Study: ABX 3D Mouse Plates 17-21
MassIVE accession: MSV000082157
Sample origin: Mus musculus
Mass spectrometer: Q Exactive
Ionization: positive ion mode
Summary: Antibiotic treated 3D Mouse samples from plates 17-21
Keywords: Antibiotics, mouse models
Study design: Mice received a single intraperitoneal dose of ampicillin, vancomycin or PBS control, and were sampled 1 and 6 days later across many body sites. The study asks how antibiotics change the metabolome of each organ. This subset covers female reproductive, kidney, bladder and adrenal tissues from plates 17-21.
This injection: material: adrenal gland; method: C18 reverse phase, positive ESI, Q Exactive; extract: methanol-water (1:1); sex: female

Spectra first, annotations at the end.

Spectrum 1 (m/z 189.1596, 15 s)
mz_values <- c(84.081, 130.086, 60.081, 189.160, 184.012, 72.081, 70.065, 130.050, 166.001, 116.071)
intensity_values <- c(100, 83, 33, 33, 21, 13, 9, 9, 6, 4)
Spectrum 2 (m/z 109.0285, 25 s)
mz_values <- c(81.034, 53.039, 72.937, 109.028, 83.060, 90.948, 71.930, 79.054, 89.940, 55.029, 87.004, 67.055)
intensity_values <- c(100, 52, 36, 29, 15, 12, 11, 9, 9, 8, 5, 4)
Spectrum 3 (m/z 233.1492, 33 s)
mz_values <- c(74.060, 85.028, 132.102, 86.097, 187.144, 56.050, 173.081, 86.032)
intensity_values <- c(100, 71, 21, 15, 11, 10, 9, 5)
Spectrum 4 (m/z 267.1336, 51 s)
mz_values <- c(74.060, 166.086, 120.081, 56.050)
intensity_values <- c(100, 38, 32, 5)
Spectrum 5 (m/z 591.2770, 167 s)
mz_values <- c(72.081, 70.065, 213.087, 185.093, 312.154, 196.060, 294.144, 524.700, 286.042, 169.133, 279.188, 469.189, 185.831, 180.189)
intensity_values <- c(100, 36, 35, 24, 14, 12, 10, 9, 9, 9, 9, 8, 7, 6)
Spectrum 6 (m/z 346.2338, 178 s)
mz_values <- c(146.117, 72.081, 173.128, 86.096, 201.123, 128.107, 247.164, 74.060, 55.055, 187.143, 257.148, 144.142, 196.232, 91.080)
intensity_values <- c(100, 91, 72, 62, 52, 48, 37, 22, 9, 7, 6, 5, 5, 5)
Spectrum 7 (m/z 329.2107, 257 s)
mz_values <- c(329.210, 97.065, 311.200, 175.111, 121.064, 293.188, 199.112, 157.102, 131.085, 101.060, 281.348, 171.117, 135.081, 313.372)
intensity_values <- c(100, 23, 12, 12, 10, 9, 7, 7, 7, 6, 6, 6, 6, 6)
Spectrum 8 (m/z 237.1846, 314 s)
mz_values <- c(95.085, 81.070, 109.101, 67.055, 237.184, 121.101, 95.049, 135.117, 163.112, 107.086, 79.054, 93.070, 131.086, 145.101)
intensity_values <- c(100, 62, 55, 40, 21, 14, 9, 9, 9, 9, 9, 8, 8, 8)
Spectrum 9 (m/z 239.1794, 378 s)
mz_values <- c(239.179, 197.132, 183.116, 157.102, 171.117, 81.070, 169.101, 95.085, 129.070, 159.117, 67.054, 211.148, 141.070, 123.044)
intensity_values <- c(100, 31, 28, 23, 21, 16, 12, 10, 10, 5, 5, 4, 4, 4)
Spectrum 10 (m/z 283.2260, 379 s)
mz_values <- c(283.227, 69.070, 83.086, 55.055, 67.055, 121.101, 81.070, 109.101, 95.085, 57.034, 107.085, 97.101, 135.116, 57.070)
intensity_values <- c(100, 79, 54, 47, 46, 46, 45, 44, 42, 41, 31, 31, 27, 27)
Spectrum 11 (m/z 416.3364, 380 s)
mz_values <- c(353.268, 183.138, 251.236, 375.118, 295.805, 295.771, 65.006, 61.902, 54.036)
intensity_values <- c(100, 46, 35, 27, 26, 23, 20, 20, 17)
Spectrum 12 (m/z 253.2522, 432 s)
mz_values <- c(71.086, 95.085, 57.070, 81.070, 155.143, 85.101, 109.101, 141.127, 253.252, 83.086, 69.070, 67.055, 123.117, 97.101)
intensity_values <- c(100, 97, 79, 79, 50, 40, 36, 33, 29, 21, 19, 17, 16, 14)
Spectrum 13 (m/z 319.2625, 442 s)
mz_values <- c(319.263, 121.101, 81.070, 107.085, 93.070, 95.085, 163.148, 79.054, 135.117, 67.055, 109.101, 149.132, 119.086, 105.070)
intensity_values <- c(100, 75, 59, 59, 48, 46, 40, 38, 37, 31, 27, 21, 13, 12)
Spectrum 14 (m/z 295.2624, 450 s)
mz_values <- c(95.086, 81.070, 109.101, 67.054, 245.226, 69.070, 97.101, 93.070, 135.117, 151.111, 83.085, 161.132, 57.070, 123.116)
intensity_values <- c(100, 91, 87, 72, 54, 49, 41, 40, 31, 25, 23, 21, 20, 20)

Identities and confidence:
1 (189.1596): C9H20N2O2, seen as [M+H]+. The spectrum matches Nepsilon,nepsilon,nepsilon-trimethyllysine, C[N+](C)(C)CCCCC(N)C(=O)[O-] (MSI level 2). Belongs to Organic acids and derivatives / Carboxylic acids and derivatives.
Peak formulas, by exact mass: 60.081 = C3H10N+ protonated trimethylamine; 84.081 = C5H10N+; 130.086 = C6H12NO2+; 189.160 = C9H21N2O2+ (precursor)
2 (109.0285): Composition C6H5O2+; not identified further.
Peak formulas, by exact mass: 53.039 = C4H5+; 81.034 = C5H5O+; 109.028 = C6H5O2+ (precursor)
Structure candidates, most likely first: 5-Hydroxymethyl-2-furancarboxaldehyde, O=Cc1ccc(CO)o1 as [M+H-H2O]+ 0.09; pyrylium-3-carbaldehyde, O=Cc1ccc[o+]c1 as [M]+ 0.04; 1,4-benzoquinone, O=C1C=CC(=O)C=C1 as [M+H]+ 0.04; 4-oxohexa-2,5-dienoic acid, C=CC(=O)C=CC(=O)O as [M+H-H2O]+ 0.04; something else 0.79
3 (233.1492): Ion C10H21N2O4+, likely [M+H]+ of C10H20N2O4; structure open.
Peak formulas, by exact mass: 56.050 = C3H6N+; 74.060 = C3H8NO+; 85.028 = C4H5O2+; 86.097 = C5H12N+; 132.102 = C6H14NO2+; 173.081 = C8H13O4+; 187.144 = C9H19N2O2+
4 (267.1336): Ion C13H19N2O4+, likely [M+H]+ of C13H18N2O4; structure open. Class: Carboxylic acids and derivatives.
Peak formulas, by exact mass: 56.050 = C3H6N+; 74.060 = C3H8NO+; 120.081 = C8H10N+; 166.086 = C9H12NO2+
Structure candidates for C13H18N2O4 [M+H]+, most likely first: H-Thr-Phe-OH, CC(O)C(N)C(=O)NC(Cc1ccccc1)C(=O)O 0.10; something else 0.90
5 (591.2770): Ion C27H39N6O9+, likely [M+H]+ of C27H38N6O9; structure open.
Peak formulas, by exact mass: 70.065 = C4H8N+; 72.081 = C4H10N+; 169.133 = C9H17N2O+; 185.093 = C8H13N2O3+; 196.060 = C9H10NO4+; 286.042 = C8H8N5O7+; 294.144 = C14H20N3O4+; 312.154 = C14H22N3O5+
6 (346.2338): Ion C16H32N3O5+, likely [M+H]+ of C16H31N3O5; structure open. Class: Polypeptides.
Peak formulas, by exact mass: 55.055 = C4H7+; 72.081 = C4H10N+; 74.060 = C3H8NO+; 86.096 = C5H12N+; 128.107 = C7H14NO+; 146.117 = C7H16NO2+; 173.128 = C8H17N2O2+; 187.143 = C9H19N2O2+; 201.123 = C9H17N2O3+; 247.164 = C11H23N2O4+
7 (329.2107): Composition C21H29O3+; not identified further. Class: Steroids and steroid derivatives. Confidence 0.99.
Peak formulas, by exact mass: 97.065 = C6H9O+; 101.060 = C5H9O2+; 121.064 = C8H9O+; 131.085 = C10H11+; 135.081 = C9H11O+; 157.102 = C12H13+; 171.117 = C13H15+; 175.111 = C12H15O+; 199.112 = C14H15O+; 293.188 = C21H25O+; 311.200 = C21H27O2+; 329.210 = C21H29O3+ (precursor)
8 (237.1846): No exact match. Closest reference: FA 17:2;O ([M+H-H2O]+ 265.2162), shifted by -28.0313 (-C2H4). Ion formula C15H25O2+. Treat the relationship as a lead only.
Peak formulas, by exact mass: 67.055 = C5H7+; 79.054 = C6H7+; 81.070 = C6H9+; 93.070 = C7H9+; 95.049 = C6H7O+; 95.085 = C7H11+; 107.086 = C8H11+; 109.101 = C8H13+; 121.101 = C9H13+; 135.117 = C10H15+; 163.112 = C11H15O+; 237.184 = C15H25O2+ (precursor)
9 (239.1794): Composition C18H23+; not identified further.
Peak formulas, by exact mass: 67.054 = C5H7+; 81.070 = C6H9+; 95.085 = C7H11+; 129.070 = C10H9+; 141.070 = C11H9+; 157.102 = C12H13+; 159.117 = C12H15+; 169.101 = C13H13+; 171.117 = C13H15+; 183.116 = C14H15+; 197.132 = C15H17+; 211.148 = C16H19+; 239.179 = C18H23+ (precursor)
Structure candidates for C18H24O [M+H-H2O]+, most likely first: CC12CCCC1c1ccc3c(c1CC2)CCC(O)C3 0.08; CC12CCc3c(ccc4c3CCCC4)C1CCC2O 0.08; something else 0.84
10 (283.2260): Composition C17H31O3+; not identified further. Class: Glycerolipids. Confidence 1.00.
Peak formulas, by exact mass: 55.055 = C4H7+; 57.034 = C3H5O+; 57.070 = C4H9+; 67.055 = C5H7+; 69.070 = C5H9+; 81.070 = C6H9+; 83.086 = C6H11+; 95.085 = C7H11+; 97.101 = C7H13+; 107.085 = C8H11+; 109.101 = C8H13+; 121.101 = C9H13+; 135.116 = C10H15+; 283.227 = C17H31O3+ (precursor)
11 (416.3364): Composition C23H46NO5+; not identified further. Confidence 0.91.
Peak formulas, by exact mass: 183.138 = C11H19O2+; 251.236 = C17H31O+; 353.268 = C21H37O4+
Structure candidates for C23H42O5 [M+NH4]+, most likely first: diethyl 2,2,14,14-tetramethyl-8-oxopentadecanedioate, CCOC(=O)C(C)(C)CCCCCC(=O)CCCCCC(C)(C)C(=O)OCC 0.42; something else 0.58
12 (253.2522): Composition C17H33O+; not identified further. Class: Fatty Acyls. Confidence 1.00.
Peak formulas, by exact mass: 57.070 = C4H9+; 67.055 = C5H7+; 69.070 = C5H9+; 71.086 = C5H11+; 81.070 = C6H9+; 83.086 = C6H11+; 85.101 = C6H13+; 95.085 = C7H11+; 97.101 = C7H13+; 109.101 = C8H13+; 123.117 = C9H15+; 141.127 = C9H17O+; 155.143 = C10H19O+; 253.252 = C17H33O+ (precursor)
13 (319.2625): Composition C21H35O2+; not identified further. Confidence 1.00.
Peak formulas, by exact mass: 67.055 = C5H7+; 79.054 = C6H7+; 81.070 = C6H9+; 93.070 = C7H9+; 95.085 = C7H11+; 105.070 = C8H9+; 107.085 = C8H11+; 109.101 = C8H13+; 119.086 = C9H11+; 121.101 = C9H13+; 135.117 = C10H15+; 149.132 = C11H17+; 163.148 = C12H19+; 319.263 = C21H35O2+ (precursor)
14 (295.2624): Composition C19H35O2+; not identified further. Class: Fatty Acyls.
Peak formulas, by exact mass: 57.070 = C4H9+; 67.054 = C5H7+; 69.070 = C5H9+; 81.070 = C6H9+; 83.085 = C6H11+; 93.070 = C7H9+; 95.086 = C7H11+; 97.101 = C7H13+; 109.101 = C8H13+; 123.116 = C9H15+; 135.117 = C10H15+; 151.111 = C10H15O+; 161.132 = C12H17+; 245.226 = C18H29+
